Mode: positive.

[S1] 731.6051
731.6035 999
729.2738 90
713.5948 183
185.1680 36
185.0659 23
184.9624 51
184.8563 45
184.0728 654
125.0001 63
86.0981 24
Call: Fragments are those of a sphingomyelin. Mass fits SM 36:1;O2, C41H83N2O6P, as [M+H]+. Retention time: 6.6 min.
Peak assignments: 125.0001: C2H6O4P+ | 184.0728: C5H15NO4P+ | 713.5948: C41H82N2O5P+ (loss of H2O) | 731.6035: precursor

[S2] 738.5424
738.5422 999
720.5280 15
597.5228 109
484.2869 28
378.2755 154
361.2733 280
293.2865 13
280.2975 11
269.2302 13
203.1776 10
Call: Ion C42H77NO7P+, likely [M+H]+ of C42H76NO7P; structure open. Likely class: Glycerophospholipids. Retention time: 7.1 min.
Peak assignments: 361.2733: C23H37O3+ | 378.2755: C19H41NO4P+ | 597.5228: C40H69O3+ | 720.5280: C42H75NO6P+ (loss of H2O) | 738.5422: precursor

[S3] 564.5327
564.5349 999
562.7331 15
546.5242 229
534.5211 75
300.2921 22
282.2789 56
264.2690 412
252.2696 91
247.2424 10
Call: Fragments are those of a ceramide. Mass fits Cer 18:1;O2/18:1, C36H69NO3, as [M+H]+. Retention time: 6.6 min.
Peak assignments: 252.2696: C17H34N+ | 264.2690: C18H34N+ | 282.2789: C18H36NO+ | 534.5211: C35H68NO2+ (loss of CH2O) | 546.5242: C36H68NO2+ (loss of H2O) | 564.5349: precursor

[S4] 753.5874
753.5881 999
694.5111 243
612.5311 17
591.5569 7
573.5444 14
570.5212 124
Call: [M+Na]+ of SM 36:1;O2, C41H83N2O6P. Retention time: 6.7 min.
Peak assignments: 694.5111: C38H74NNaO6P+ (loss of C3H9N) | 753.5881: precursor

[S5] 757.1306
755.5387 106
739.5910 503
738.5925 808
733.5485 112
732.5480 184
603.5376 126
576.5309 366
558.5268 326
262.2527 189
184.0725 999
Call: Unassigned. Retention time: 6.5 min.

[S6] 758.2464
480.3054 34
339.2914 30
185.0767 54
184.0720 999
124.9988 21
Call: No confident match or formula. Retention time: 6.8 min.

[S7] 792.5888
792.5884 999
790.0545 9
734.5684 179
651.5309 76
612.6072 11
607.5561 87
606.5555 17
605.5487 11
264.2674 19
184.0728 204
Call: ether phosphatidylcholine; PC O-38:6; C46H82NO7P; [M+H]+. Retention time: 6.7 min.
Peak assignments: 184.0728: C5H15NO4P+ | 264.2674: C18H34N+ | 605.5487: C39H73O4+ | 606.5555: C35H77NO4P+ | 612.6072: C42H78NO+ | 792.5884: precursor

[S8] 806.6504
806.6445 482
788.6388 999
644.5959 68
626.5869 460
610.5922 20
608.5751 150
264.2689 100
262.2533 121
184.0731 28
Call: Ion C48H88NO8+, likely [M+H]+ of C48H87NO8; structure open. Likely class: Sphingolipids. Retention time: 7.2 min.
Peak assignments: 262.2533: C18H32N+ | 264.2689: C18H34N+ | 608.5751: C42H74NO+ | 626.5869: C42H76NO2+ | 644.5959: C42H78NO3+ | 788.6388: C48H86NO7+ (loss of H2O) | 806.6445: precursor

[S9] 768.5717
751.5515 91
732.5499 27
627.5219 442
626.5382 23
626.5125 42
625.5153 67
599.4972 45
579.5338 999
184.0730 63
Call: PG 34:0, C40H79O10P, [M+NH4]+; phosphatidylglycerol (or its isomer BMP) by its class-specific fragments. Retention time: 6.4 min.
Peak assignments: 579.5338: C37H71O4+ | 625.5153: C34H74O7P+ | 626.5125: C33H73NO7P+ | 627.5219: C37H71O7+ | 751.5515: C40H80O10P+ (loss of NH3)

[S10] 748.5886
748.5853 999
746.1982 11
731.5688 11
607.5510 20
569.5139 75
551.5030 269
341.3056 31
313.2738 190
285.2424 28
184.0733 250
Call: MGDG 16:0_16:0, C41H78O10, [M+NH4]+; monogalactosyldiacylglycerol by its class-specific fragments. Retention time: 7.1 min.
Peak assignments: 285.2424: C17H33O3+ | 313.2738: C19H37O3+ | 341.3056: C21H41O3+ | 551.5030: C35H67O4+ | 569.5139: C35H69O5+ | 748.5853: precursor

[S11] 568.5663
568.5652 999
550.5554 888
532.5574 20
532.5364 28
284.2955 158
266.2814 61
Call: Cer 36:0;O2, C36H73NO3, [M+H]+ (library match). Class: ceramide. Retention time: 7.0 min.
Peak assignments: 284.2955: C18H38NO+ | 550.5554: C36H72NO2+ (loss of H2O) | 568.5652: precursor

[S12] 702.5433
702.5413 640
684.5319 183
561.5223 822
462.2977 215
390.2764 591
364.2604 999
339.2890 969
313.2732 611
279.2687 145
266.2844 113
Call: Ion C39H77NO7P+, likely [M+H]+ of C39H76NO7P; structure open. Likely class: Glycerophospholipids. Retention time: 7.2 min.
Peak assignments: 266.2844: C18H36N+ | 279.2687: C19H35O+ | 313.2732: C19H37O3+ | 339.2890: C21H39O3+ | 364.2604: C18H39NO4P+ | 390.2764: C20H41NO4P+ | 462.2977: C23H45NO6P+ | 561.5223: C37H69O3+ | 684.5319: C39H75NO6P+ (loss of H2O) | 702.5413: precursor

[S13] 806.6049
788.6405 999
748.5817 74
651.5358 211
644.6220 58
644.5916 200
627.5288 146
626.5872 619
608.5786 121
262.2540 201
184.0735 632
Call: Formula only (level 4): ion C47H85NO7P+; adduct uncertain. Retention time: 7.0 min.
Peak assignments: 184.0735: C5H15NO4P+ | 262.2540: C18H32N+ | 608.5786: C42H74NO+ | 626.5872: C42H76NO2+ | 651.5358: C43H71O4+

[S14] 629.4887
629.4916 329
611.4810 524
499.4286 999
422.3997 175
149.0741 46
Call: Ion C35H69N2O5S+, likely [M+H]+ of C35H68N2O5S; structure open. Retention time: 6.6 min.
Peak assignments: 149.0741: C5H13N2OS+ | 422.3997: C27H52NO2+ | 499.4286: C29H59N2O2S+ | 611.4810: C35H67N2O4S+ (loss of H2O) | 629.4916: precursor
Possible structures for C35H68N2O5S [M+H]+ (probability): CCCCCCCCCCCCCCCCCCCCCCCC(=O)SCCNC(=O)CCNC(=O)C(O)C(C)(C)CO (in silico) (11%) | none of these (89%)

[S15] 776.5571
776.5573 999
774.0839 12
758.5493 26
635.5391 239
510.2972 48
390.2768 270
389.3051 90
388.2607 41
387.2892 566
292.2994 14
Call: Ion C45H79NO7P+, likely [M+H]+ of C45H78NO7P; structure open. Likely class: Glycerophospholipids. Retention time: 6.9 min.
Peak assignments: 387.2892: C25H39O3+ | 388.2607: C20H39NO4P+ | 389.3051: C25H41O3+ | 510.2972: C27H45NO6P+ | 635.5391: C43H71O3+ | 758.5493: C45H77NO6P+ (loss of H2O) | 776.5573: precursor

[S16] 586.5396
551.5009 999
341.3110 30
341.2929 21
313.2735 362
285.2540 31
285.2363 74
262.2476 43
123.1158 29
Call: Lipid: DG 16:0_16:0 (C35H68O5, [M+NH4]+). Retention time: 7.1 min.
Peak assignments: 313.2735: C19H37O3+ | 551.5009: C35H67O4+ (loss of H2O + NH3)

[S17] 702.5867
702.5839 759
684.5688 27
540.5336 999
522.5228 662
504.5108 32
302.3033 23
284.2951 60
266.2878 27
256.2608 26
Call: [M+H]+ of C40H79NO8. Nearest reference: HexCer 34:0;O2; the fit is partial. (hexosylceramide). Retention time: 6.5 min.
Peak assignments: 284.2951: C18H38NO+ | 504.5108: C34H66NO+ | 522.5228: C34H68NO2+ | 540.5336: C34H70NO3+ | 702.5839: precursor

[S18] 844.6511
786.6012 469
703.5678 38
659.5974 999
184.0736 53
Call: Unknown. Retention time: 7.0 min.

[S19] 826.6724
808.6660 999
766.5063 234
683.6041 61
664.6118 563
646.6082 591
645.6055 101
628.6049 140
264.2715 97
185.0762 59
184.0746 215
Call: Ion C48H92NO9+, likely [M+H]+ of C48H91NO9; structure open. Retention time: 7.2 min.
Peak assignments: 184.0746: C12H10NO+ | 628.6049: C42H78NO2+ | 664.6118: C46H80O2+• | 808.6660: C48H90NO8+ (loss of H2O)

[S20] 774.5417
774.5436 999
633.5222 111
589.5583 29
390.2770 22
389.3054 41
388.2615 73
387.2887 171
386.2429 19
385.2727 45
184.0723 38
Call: Composition C45H77NO7P+; not identified further. Likely class: Glycerophospholipids. Retention time: 6.5 min.
Peak assignments: 184.0723: C5H15NO4P+ | 387.2887: C25H39O3+ | 389.3054: C25H41O3+ | 589.5583: C42H71N+• | 633.5222: C43H69O3+ | 774.5436: precursor

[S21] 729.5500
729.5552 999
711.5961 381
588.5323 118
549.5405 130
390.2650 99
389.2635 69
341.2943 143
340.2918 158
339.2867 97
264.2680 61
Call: No confident match or formula. Retention time: 6.9 min.

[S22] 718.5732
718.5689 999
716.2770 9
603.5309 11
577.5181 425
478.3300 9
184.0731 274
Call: Level 3: PC O-32:1 | C40H80NO7P | [M+H]+. Retention time: 7.1 min.
Peak assignments: 184.0731: C5H15NO4P+ | 577.5181: C37H69O4+ | 718.5689: precursor

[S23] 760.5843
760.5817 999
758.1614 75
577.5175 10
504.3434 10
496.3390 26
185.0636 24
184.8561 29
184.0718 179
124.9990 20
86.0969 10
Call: Lipid: PC 34:1 (C42H82NO8P, [M+H]+). Retention time: 6.8 min.
Peak assignments: 86.0969: C5H12N+ | 124.9990: C2H6O4P+ | 184.0718: C9H12O4+• | 496.3390: C24H51NO7P+ | 504.3434: C26H51NO6P+ | 577.5175: C37H69O4+ | 760.5817: precursor

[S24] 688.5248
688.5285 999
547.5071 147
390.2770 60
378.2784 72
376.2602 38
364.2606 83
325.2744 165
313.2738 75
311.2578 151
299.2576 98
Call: Ion C38H75NO7P+, likely [M+H]+ of C38H74NO7P; structure open. Likely class: Glycerophospholipids. Retention time: 7.0 min.
Peak assignments: 299.2576: C18H35O3+ | 311.2578: C19H35O3+ | 313.2738: C19H37O3+ | 325.2744: C20H37O3+ | 364.2606: C18H39NO4P+ | 376.2602: C19H39NO4P+ | 390.2770: C20H41NO4P+ | 547.5071: C36H67O3+ | 688.5285: precursor

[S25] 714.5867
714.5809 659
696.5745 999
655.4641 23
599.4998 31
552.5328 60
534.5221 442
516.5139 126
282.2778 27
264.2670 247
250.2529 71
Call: [M+H]+ of C41H79NO8. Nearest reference: HexCer 18:1;O2/17:0; the fit is partial. Retention time: 6.5 min.
Peak assignments: 264.2670: C18H34N+ | 282.2778: C18H36NO+ | 516.5139: C35H66NO+ | 534.5221: C35H68NO2+ | 696.5745: C41H78NO7+ (loss of H2O) | 714.5809: precursor

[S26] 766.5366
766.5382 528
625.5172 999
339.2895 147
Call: [M+H]+ of PE 38:5, C43H76NO8P (rule-based lipid annotation). Retention time: 6.6 min.
Peak assignments: 339.2895: C21H39O3+ | 625.5172: C41H69O4+ | 766.5382: precursor

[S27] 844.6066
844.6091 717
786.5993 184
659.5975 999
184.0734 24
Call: Ion C46H87NO10P+, likely [M+H]+ of C46H86NO10P; structure open. Likely class: Glycerophospholipids. Retention time: 7.2 min.
Peak assignments: 659.5975: C43H79O4+ | 786.5993: C44H85NO8P+ (loss of C2H2O2) | 844.6091: precursor

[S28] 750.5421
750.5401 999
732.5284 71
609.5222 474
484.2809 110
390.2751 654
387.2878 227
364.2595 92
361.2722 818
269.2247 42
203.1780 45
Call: Ion C43H77NO7P+, likely [M+H]+ of C43H76NO7P; structure open. Retention time: 6.8 min.
Peak assignments: 269.2247: C20H29+ | 361.2722: C23H37O3+ | 364.2595: C18H39NO4P+ | 387.2878: C25H39O3+ | 390.2751: C20H41NO4P+ | 484.2809: C25H43NO6P+ | 732.5284: C43H75NO6P+ (loss of H2O) | 750.5401: precursor

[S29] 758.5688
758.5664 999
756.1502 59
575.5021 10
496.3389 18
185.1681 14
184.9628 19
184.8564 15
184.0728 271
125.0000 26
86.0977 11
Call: Lipid: PC 34:2 (C42H80NO8P, [M+H]+). Retention time: 6.4 min.
Peak assignments: 125.0000: C2H6O4P+ | 184.0728: C5H15NO4P+ | 496.3389: C24H51NO7P+ | 758.5664: precursor

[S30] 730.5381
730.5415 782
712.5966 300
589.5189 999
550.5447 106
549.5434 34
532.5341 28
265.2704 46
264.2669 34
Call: phosphatidylethanolamine; PE 35:2; C40H76NO8P; [M+H]+. Retention time: 6.7 min.
Peak assignments: 589.5189: C38H69O4+ | 730.5415: precursor

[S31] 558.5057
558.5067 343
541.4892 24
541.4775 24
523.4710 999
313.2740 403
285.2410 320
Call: Lipid: DG 14:0_16:0 (C33H64O5, [M+NH4]+). Branching and the place of the chain on the backbone are not determined. Retention time: 6.5 min.
Peak assignments: 285.2410: C17H33O3+ | 313.2740: C19H37O3+ | 523.4710: C33H63O4+ (loss of H2O + NH3) | 558.5067: precursor

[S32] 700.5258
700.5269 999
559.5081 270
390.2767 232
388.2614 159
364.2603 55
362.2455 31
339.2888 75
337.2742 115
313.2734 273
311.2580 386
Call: Ion C39H75NO7P+, likely [M+H]+ of C39H74NO7P; structure open. Retention time: 6.8 min.
Peak assignments: 311.2580: C19H35O3+ | 313.2734: C19H37O3+ | 337.2742: C21H37O3+ | 339.2888: C21H39O3+ | 364.2603: C18H39NO4P+ | 388.2614: C20H39NO4P+ | 390.2767: C20H41NO4P+ | 559.5081: C37H67O3+ | 700.5269: precursor

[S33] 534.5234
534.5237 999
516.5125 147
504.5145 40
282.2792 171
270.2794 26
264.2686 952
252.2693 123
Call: Composition C35H68NO2+; not identified further. Retention time: 7.2 min.
Peak assignments: 252.2693: C17H34N+ | 264.2686: C18H34N+ | 282.2792: C18H36NO+ | 504.5145: C34H66NO+ (loss of CH2O) | 516.5125: C35H66NO+ (loss of H2O) | 534.5237: precursor

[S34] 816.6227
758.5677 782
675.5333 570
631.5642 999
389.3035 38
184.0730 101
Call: Unassigned. Retention time: 6.5 min.

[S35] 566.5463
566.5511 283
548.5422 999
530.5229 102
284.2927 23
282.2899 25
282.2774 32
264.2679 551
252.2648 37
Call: Ion C36H72NO3+, likely [M+H]+ of C36H71NO3; structure open. Likely class: Sphingolipids. Retention time: 6.9 min.
Peak assignments: 264.2679: C18H34N+ | 548.5422: C36H70NO2+ (loss of H2O) | 566.5511: precursor

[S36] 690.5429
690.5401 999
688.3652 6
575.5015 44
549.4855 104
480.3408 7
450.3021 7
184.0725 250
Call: [M+H]+ of PC O-30:1, C38H76NO7P (rule-based lipid annotation). Retention time: 6.5 min.
Peak assignments: 184.0725: C5H15NO4P+ | 549.4855: C35H65O4+ | 575.5015: C37H67O4+ | 690.5401: precursor

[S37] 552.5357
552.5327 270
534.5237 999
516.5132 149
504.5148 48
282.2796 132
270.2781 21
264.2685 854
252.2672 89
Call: Lipid: Cer 18:1;O2/17:0 (C35H69NO3, [M+H]+). Double-bond positions are not determined. Retention time: 7.1 min.
Peak assignments: 252.2672: C17H34N+ | 264.2685: C18H34N+ | 282.2796: C18H36NO+ | 504.5148: C34H66NO+ (loss of CH4O2) | 516.5132: C35H66NO+ (loss of 2 H2O) | 534.5237: C35H68NO2+ (loss of H2O) | 552.5327: precursor

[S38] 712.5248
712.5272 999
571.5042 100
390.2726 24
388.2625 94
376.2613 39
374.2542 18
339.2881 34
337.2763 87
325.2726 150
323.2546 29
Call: Ion C40H75NO7P+, likely [M+H]+ of C40H74NO7P; structure open. Likely class: Glycerophospholipids. Retention time: 6.7 min.
Peak assignments: 325.2726: C20H37O3+ | 337.2763: C24H35N+• | 339.2881: C21H39O3+ | 712.5272: precursor

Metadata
Source: Mus musculus
Strain: C57BL/6
Time: 24 weeks of age
Treatment: high-fat diet plus streptozotocin
Material: sciatic nerve
Data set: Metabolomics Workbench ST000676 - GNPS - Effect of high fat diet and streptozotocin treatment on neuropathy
